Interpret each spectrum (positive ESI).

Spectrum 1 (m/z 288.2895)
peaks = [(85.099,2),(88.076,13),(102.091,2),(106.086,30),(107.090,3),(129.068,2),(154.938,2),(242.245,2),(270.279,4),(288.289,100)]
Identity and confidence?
Fragments: 270.279 C17H36NO+, 106.086 C4H12NO2+, 102.091 C5H12NO+, 88.076 C4H10NO+. Ion formula C17H38NO2+; adduct and structure open. (p = 0.91). RT 5.4 min.
Ranked candidates for C17H34O2 [M+NH4]+: FA 17:0, CCCCCCCCCCCCCCCCC(=O)O, p=8%; Methyl hexadecanoate, CCCCCCCCCCCCCCCC(=O)OC, p=5%; other, p=87%

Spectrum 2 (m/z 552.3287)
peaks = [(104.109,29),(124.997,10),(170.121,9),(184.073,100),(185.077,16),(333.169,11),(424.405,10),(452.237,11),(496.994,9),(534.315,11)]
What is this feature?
Assigned ions: 452.237 C20H39NO8P+, 333.169 C12H30O8P+, 184.073 C5H15NO4P+, 104.109 C5H14NO+. Ion formula C26H51NO9P+; adduct and structure open. (p = 0.93). RT 4.8 min.

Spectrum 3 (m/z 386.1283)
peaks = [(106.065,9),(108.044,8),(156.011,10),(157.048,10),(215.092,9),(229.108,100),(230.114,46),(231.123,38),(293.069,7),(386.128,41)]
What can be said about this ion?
Fragments: 229.108 C12H13N4O+, 215.092 C11H11N4O+, 156.011 C6H6NO2S+, 108.044 C6H6NO+, 106.065 C7H8N+. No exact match. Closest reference: Sulfapyrazole, Cc1cc(NS(=O)(=O)c2ccc(N)cc2)n(-c2ccccc2)n1 ([M+H]+ 329.1067), shifted by +57.0215 (+C2H3NO). Formula C18H19N5O3S, [M+H]+. Treat the relationship as a lead only. RT 5.4 min.

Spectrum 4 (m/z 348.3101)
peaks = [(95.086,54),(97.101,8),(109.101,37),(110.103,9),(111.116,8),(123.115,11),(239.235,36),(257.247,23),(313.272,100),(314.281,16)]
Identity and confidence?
Fragment formulas: 313.272 C19H37O3+, 109.101 C8H13+, 95.086 C7H11+. Tentative: MG 16:0 (C19H38O4, [M+NH4]+). RT 7.9 min.

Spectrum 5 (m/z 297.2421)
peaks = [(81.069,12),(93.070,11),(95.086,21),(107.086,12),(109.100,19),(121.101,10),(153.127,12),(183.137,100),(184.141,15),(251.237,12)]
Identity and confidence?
Ion formula C18H33O3+; adduct and structure open. (p = 0.99). RT 7.1 min.

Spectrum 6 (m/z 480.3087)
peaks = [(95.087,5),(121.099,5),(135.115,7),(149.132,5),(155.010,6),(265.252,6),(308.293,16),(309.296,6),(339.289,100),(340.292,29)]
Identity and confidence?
Fragments: 339.289 C21H39O3+, 308.293 C20H38NO+, 135.115 C10H15+. Fragments are those of a lysophosphatidylethanolamine. Mass fits LPE 18:1, C23H46NO7P, as [M+H]+. RT 6.7 min.

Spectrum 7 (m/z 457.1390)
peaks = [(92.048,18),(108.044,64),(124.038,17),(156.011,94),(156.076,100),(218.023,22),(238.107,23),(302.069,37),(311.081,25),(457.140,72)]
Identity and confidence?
Peaks explained: 238.107 C12H16NO4+, 156.076 C6H10N3O2+, 156.011 C6H6NO2S+, 108.044 C6H6NO+. Ion C18H25N4O8S+, likely [M+H]+ of C18H24N4O8S; structure open. (p = 0.97). RT 3.6 min.
Ranked candidates for C18H24N4O8S [M+H]+: COc1cc(NS(=O)(=O)c2ccc(NC3OC(C)C(O)C(O)C3O)cc2)nc(OC)n1 (in silico), p=22%; other, p=78%

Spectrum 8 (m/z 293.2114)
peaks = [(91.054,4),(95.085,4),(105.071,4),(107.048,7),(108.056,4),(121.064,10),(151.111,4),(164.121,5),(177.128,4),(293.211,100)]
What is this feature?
Fragment formulas: 177.128 C12H17O+, 151.111 C10H15O+, 121.064 C8H9O+, 107.048 C7H7O+, 105.071 C8H9+, 95.085 C7H11+. Ion formula C18H29O3+; adduct and structure open. (p = 1.00). RT 6.1 min.

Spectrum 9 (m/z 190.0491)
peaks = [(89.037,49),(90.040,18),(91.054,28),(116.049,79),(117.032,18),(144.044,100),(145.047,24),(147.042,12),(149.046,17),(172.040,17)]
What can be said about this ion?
Main product ions: 144.044 C9H6NO+, 116.049 C8H6N+, 91.054 C7H7+, 89.037 C7H5+. Ion C10H8NO3+, likely [M+H]+ of C10H7NO3; structure open. (p = 0.90). RT 3.2 min.
Ranked candidates for C10H7NO3 [M+H]+: Kynurenic acid, O=C(O)c1cc(=O)c2ccccc2[nH]1, p=7%; O=C(O)c1cc2ccccc2[nH]c1=O, p=3%; other, p=90%

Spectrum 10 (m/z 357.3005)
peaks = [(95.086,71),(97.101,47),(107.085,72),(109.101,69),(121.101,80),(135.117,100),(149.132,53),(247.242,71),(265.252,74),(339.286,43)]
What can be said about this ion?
Fragments: 265.252 C18H33O+, 135.117 C10H15+, 121.101 C9H13+. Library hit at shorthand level: MG 18:1 | C21H40O4 | [M+H]+. RT 8.1 min.

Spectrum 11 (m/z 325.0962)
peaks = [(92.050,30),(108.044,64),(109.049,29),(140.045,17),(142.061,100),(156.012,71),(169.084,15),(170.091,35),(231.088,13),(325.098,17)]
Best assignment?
Main product ions: 156.012 C6H6NO2S+, 142.061 C5H8N3O2+. Ion C13H17N4O4S+, likely [M+H]+ of C13H16N4O4S; structure open. (p = 0.91). RT 4.4 min.
Ranked candidates for C13H16N4O4S [M+H]+: CCOc1ncnc(NS(=O)(=O)c2ccc(N)cc2)c1OC, p=25%; CCOc1cc(NS(=O)(=O)c2ccc(N)cc2)nc(OC)n1 (in silico), p=3%; other, p=72%

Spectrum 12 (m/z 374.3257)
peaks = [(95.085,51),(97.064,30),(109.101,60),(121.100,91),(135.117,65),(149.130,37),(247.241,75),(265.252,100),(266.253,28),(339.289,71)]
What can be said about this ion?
Fragment formulas: 339.289 C21H39O3+, 265.252 C18H33O+, 247.241 C18H31+, 121.100 C9H13+. [M+NH4]+ of C21H40O4. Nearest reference: MG 18:1; the fit is partial. The chain is known only by its carbons and double bonds. RT 8.1 min.

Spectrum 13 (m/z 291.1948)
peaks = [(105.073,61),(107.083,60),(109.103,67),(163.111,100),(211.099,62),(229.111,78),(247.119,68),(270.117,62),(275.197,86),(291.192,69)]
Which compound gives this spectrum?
Unknown. RT 6.1 min.

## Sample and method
Sample origin: Homo sapiens
MS platform: maXis
Material: breast milk
Extract: 50% methanol
Method: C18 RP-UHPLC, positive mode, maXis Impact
Title: Breast Milk metabolomics - Solvent Screen - take 2
Accession: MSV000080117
